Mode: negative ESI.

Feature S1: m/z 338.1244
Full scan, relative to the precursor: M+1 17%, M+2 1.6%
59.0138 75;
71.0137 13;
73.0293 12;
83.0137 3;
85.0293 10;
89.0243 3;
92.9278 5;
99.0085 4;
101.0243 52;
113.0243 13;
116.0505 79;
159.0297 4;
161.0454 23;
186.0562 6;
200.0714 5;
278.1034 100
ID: Composition C16H20NO7-; not identified further. Retention 0.7 min. Collision energy 30.
Assigned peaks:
  59.0138 = C2H3O2-
  71.0137 = C3H3O2-
  73.0293 = C3H5O2-
  85.0293 = C4H5O2-
  99.0085 = C4H3O3-
  101.0243 = C4H5O3-
  113.0243 = C5H5O3-
  116.0505 = C8H6N-
  159.0297 = C6H7O5-
  161.0454 = C6H9O5-
  186.0562 = C11H8NO2-
  200.0714 = C12H10NO2-
  278.1034 = C14H16NO5- loss of C2H4O2

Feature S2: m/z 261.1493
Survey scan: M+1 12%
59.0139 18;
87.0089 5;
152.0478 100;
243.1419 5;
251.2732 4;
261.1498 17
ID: Composition C16H21O3-; not identified further. Retention 1.1 min. Collision energy 30.
Assigned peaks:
  59.0139 = C2H3O2-
  87.0089 = C3H3O3-
  152.0478 = C8H8O3-•
  261.1498 = C16H21O3- (precursor)

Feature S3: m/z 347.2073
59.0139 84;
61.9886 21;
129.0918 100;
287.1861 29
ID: Composition C17H31O7-; not identified further. Retention 1.1 min. Collision energy 30.
Assigned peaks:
  59.0139 = C2H3O2-
  129.0918 = C7H13O2-
  287.1861 = C15H27O5- loss of C2H4O2

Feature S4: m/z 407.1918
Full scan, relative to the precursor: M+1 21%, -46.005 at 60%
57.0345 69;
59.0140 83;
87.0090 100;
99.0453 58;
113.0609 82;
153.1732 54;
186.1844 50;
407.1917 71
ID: Tentative composition C18H31O10-. Retention 1.2 min. Collision energy 30.
Assigned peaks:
  57.0345 = C3H5O-
  59.0140 = C2H3O2-
  87.0090 = C3H3O3-
  99.0453 = C5H7O2-
  113.0609 = C6H9O2-
  407.1917 = C18H31O10- (precursor)

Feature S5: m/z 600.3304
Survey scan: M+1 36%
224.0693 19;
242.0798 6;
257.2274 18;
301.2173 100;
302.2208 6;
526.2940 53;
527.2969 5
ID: Composition C30H51NO9P-; not identified further. Class: Glycerophospholipids. Retention 1.8 min. Collision energy 30.
Assigned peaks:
  224.0693 = C7H15NO5P-
  242.0798 = C7H17NO6P-
  257.2274 = C19H29-
  301.2173 = C20H29O2-
  526.2940 = C27H45NO7P- loss of C3H6O2

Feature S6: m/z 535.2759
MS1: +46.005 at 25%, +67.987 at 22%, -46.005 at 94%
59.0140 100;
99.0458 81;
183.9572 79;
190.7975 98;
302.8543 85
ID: No confident match or formula. Retention 1.6 min. Collision energy 30.

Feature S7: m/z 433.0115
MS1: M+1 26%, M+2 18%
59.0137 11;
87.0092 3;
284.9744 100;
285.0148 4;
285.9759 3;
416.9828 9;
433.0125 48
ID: No annotation. Retention 1.2 min. Collision energy 30.

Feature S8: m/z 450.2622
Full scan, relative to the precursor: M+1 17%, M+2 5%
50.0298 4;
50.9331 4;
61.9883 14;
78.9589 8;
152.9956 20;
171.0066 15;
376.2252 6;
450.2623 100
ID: Tentative composition C21H41NO7P-. Class: Glycerophospholipids. Retention 1.5 min. Collision energy 30.
Assigned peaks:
  78.9589 = O3P-
  152.9956 = C3H6O5P-
  171.0066 = C3H8O6P-
  376.2252 = C18H35NO5P- loss of C3H6O2
  450.2623 = C21H41NO7P- (precursor)

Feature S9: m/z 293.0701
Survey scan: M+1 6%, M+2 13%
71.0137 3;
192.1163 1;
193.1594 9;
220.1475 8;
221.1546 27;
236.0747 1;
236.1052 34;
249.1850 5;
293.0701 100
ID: Unknown. Retention 1.1 min. Collision energy 30.

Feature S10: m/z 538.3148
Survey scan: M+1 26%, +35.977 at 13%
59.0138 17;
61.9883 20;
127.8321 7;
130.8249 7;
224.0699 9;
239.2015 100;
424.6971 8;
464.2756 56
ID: Composition C25H49NO9P-; not identified further. Class: Glycerophospholipids. Retention 1.8 min. Collision energy 30.
Assigned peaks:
  59.0138 = C2H3O2-
  224.0699 = C7H15NO5P-
  239.2015 = C15H27O2-

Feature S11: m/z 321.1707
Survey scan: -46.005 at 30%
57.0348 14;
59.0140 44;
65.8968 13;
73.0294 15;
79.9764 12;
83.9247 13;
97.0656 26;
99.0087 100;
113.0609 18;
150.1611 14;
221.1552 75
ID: Composition C18H25O5-; not identified further. Retention 1.2 min. Collision energy 30.
Assigned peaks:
  57.0348 = C3H5O-
  59.0140 = C2H3O2-
  73.0294 = C3H5O2-
  97.0656 = C6H9O-
  99.0087 = C4H3O3-
  113.0609 = C6H9O2-
  221.1552 = C14H21O2-

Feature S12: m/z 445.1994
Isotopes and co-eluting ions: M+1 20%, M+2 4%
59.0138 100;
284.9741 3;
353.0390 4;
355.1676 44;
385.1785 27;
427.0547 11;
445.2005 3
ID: Precursor ion composition C21H34O8P-; no structure assigned. Retention 1.2 min. Collision energy 30.
Assigned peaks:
  59.0138 = C2H3O2-
  355.1676 = C18H28O5P- loss of C3H6O3
  385.1785 = C19H30O6P- loss of C2H4O2
  445.2005 = C21H34O8P- (precursor)

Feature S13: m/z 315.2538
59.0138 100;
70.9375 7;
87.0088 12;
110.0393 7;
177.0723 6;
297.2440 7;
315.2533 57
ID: Composition C18H35O4-; not identified further. Retention 1.8 min. Collision energy 30.
Assigned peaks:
  59.0138 = C2H3O2-
  87.0088 = C3H3O3-
  297.2440 = C18H33O3- loss of H2O
  315.2533 = C18H35O4- (precursor)

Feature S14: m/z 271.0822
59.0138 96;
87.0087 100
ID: Composition C12H15O7-; not identified further. Retention 1.4 min. Collision energy 30.
Assigned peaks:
  59.0138 = C2H3O2-
  87.0087 = C3H3O3-

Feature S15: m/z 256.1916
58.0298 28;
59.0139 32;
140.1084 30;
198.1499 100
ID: Composition C14H26NO3-; not identified further. Retention 0.8 min. Collision energy 30.
Assigned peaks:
  58.0298 = C2H4NO-
  59.0139 = C2H3O2-
  140.1084 = C8H14NO-
  198.1499 = C11H20NO2- loss of C3H6O

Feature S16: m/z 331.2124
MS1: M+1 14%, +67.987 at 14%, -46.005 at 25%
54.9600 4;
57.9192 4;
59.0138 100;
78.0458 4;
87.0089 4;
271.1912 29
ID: Composition C17H31O6-; not identified further. Retention 0.8 min. Collision energy 30.
Assigned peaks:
  59.0138 = C2H3O2-
  87.0089 = C3H3O3-
  271.1912 = C15H27O4- loss of C2H4O2

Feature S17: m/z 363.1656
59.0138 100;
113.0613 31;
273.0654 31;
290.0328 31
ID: Composition C16H27O9-; not identified further. Retention 1.9 min. Collision energy 30.
Assigned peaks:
  59.0138 = C2H3O2-
  113.0613 = C6H9O2-

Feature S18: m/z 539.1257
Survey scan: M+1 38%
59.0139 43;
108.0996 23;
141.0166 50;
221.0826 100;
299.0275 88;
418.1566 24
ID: Unknown. Retention 0.9 min. Collision energy 30.

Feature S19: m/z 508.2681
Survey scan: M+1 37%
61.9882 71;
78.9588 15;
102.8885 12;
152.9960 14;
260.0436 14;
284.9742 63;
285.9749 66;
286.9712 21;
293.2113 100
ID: Unknown. Retention 1.1 min. Collision energy 30.

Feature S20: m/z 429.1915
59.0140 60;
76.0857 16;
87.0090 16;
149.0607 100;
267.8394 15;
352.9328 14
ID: Composition C24H29O7-; not identified further. Retention 1.2 min. Collision energy 30.
Assigned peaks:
  59.0140 = C2H3O2-
  87.0090 = C3H3O3-
  149.0607 = C9H9O2-

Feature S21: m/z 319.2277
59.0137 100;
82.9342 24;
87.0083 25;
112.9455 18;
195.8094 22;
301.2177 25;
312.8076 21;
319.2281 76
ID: Likely formula C20H32O3 ([M-H]-, ion C20H31O3-). Retention 1.8 min. Collision energy 30.
Assigned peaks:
  59.0137 = C2H3O2-
  87.0083 = C3H3O3-
  301.2177 = C20H29O2- loss of H2O
  319.2281 = C20H31O3- (precursor)

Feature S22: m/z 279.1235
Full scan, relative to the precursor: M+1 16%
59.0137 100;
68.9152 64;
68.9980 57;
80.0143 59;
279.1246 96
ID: Composition C15H19O5-; not identified further. Retention 0.9 min. Collision energy 30.
Assigned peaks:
  59.0137 = C2H3O2-
  68.9980 = C3HO2-
  279.1246 = C15H19O5- (precursor)

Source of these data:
Acquired on: Thermo Orbitrap ID-X Tribrid
Preparation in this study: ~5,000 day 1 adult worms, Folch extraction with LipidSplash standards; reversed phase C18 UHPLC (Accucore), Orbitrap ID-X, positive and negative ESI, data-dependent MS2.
Method: negative mode lipidomics, C18
Run type: pooled QC
Run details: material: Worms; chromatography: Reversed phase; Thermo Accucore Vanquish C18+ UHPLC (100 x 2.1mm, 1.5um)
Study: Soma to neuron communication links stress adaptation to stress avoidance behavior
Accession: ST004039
